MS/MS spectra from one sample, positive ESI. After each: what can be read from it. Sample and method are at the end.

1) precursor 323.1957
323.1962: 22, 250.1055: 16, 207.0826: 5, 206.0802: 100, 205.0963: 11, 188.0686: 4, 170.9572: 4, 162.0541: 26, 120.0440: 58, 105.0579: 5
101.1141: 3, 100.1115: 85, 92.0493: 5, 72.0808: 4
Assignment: Ion C17H27N2O4+, likely [M+H]+ of C17H26N2O4; structure open. Observed at 3.6 min.

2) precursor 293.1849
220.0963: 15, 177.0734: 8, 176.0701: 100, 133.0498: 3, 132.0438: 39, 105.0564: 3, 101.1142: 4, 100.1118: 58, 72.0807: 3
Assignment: Fragments: 176.0701 C10H10NO2+, 100.1118 C6H14N+. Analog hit: Procaine | CCN(CC)CCOC(=O)c1ccc(N)cc1 | [M+H]+ | delta +56.0262 | +C3H4O. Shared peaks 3, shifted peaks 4. Ion C16H25N2O3+, neutral C16H24N2O3. Treat the relationship as a lead only. Observed at 3.6 min.

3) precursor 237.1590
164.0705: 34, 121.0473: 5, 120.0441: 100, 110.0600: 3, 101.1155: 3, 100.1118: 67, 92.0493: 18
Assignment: Level 2: Procaine | C13H20N2O2 | [M+H]+ | CCN(CC)CCOC(=O)c1ccc(N)cc1. Observed at 3.6 min.

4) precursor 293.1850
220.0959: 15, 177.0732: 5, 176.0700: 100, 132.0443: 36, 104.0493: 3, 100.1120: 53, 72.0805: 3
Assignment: Ion C16H25N2O3+, likely [M+H]+ of C16H24N2O3; structure open. Observed at 3.5 min.
Chance of each structure for C16H24N2O3 [M+H]+: CCN(CC)CCOC(=O)c1ccc(NCCC=O)cc1 (in silico) (19%); not listed (81%)

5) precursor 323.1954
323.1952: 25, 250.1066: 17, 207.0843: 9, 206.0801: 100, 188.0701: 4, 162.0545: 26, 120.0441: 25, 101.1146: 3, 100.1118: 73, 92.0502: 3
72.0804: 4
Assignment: Assigned ions: 250.1066 C13H16NO4+, 206.0801 C11H12NO3+, 162.0545 C9H8NO2+, 100.1118 C6H14N+. Ion C17H27N2O4+, likely [M+H]+ of C17H26N2O4; structure open. Observed at 3.6 min.

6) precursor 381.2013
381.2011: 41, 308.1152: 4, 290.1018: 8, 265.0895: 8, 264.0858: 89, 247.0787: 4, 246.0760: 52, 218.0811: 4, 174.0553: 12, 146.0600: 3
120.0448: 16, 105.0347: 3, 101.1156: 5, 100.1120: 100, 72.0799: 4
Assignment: Fragments: 264.0858 C13H14NO5+, 174.0553 C10H8NO2+, 100.1120 C6H14N+. Ion C19H29N2O6+, likely [M+H]+ of C19H28N2O6; structure open. Observed at 3.6 min.

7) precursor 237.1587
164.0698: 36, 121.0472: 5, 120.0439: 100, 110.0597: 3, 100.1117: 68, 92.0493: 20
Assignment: The precursor loses C4H11N (diethylamine) to 164.0698. Neutral formula C13H20N2O2 ([M+H]+); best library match Procaine, SMILES CCN(CC)CCOC(=O)c1ccc(N)cc1. Observed at 3.6 min.

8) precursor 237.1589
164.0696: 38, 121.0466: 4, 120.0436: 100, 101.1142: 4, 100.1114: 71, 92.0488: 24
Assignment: Fragments: 164.0696 C9H10NO2+, 100.1114 C6H14N+, 92.0488 C6H6N+. Procaine, C13H20N2O2, [M+H]+, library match (level 2). SMILES CCN(CC)CCOC(=O)c1ccc(N)cc1. Observed at 3.6 min.

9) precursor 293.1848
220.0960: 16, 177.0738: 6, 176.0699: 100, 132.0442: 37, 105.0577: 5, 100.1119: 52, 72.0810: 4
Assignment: Ion C16H25N2O3+, likely [M+H]+ of C16H24N2O3; structure open. Observed at 3.5 min.
Chance of each structure for C16H24N2O3 [M+H]+: CCN(CC)CCOC(=O)c1ccc(NCCC=O)cc1 (in silico) (19%); not listed (81%)

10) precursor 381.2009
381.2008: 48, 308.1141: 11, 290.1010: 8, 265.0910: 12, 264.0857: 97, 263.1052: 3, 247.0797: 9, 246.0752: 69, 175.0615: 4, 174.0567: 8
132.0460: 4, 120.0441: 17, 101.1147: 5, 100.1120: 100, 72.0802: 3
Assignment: Peaks explained: 264.0857 C13H14NO5+, 100.1120 C6H14N+. Ion C19H29N2O6+, likely [M+H]+ of C19H28N2O6; structure open. Observed at 3.6 min.

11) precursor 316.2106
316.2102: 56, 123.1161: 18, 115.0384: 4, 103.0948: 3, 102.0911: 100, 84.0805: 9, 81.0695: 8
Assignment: Fragment formulas: 123.1161 C9H15+, 115.0384 C5H7O3+, 102.0911 C5H12NO+, 84.0805 C5H10N+, 81.0695 C6H9+. Ion C16H30NO5+, likely [M+H]+ of C16H29NO5; structure open. Observed at 3.5 min.
Chance of each structure for C16H29NO5 [M+H]+: COC(=O)CCC(=O)OCCN1C(C)(C)CC(O)CC1(C)C (11%); CC1(C)CC(OC(=O)CCCC(=O)O)CC(C)(C)N1CCO (in silico) (3%); COC(=O)CCC(=O)OC1CC(C)(C)N(CCO)C(C)(C)C1 (in silico) (3%); not listed (83%)

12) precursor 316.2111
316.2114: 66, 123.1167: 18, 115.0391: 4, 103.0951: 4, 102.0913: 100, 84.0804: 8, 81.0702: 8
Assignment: Main product ions: 123.1167 C9H15+, 102.0913 C5H12NO+, 84.0804 C5H10N+, 81.0702 C6H9+. Ion C16H30NO5+, likely [M+H]+ of C16H29NO5; structure open. Observed at 3.5 min.
Chance of each structure for C16H29NO5 [M+H]+: COC(=O)CCC(=O)OCCN1C(C)(C)CC(O)CC1(C)C (11%); CC1(C)CC(OC(=O)CCCC(=O)O)CC(C)(C)N1CCO (in silico) (3%); COC(=O)CCC(=O)OC1CC(C)(C)N(CCO)C(C)(C)C1 (in silico) (3%); not listed (83%)

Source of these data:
Mass spectrometer: ESI-qQTOF Impact II
Medium: A1 medium
Run type: medium control
Data set: Streptomyces sp. BRA-346 ChemicalElicitation
Keywords: Marine Bacteria, Chemical Elicitation, Epoxyketone peptides, Proteasome inhibitors, Metabolomics, NP3_MS_Workflow
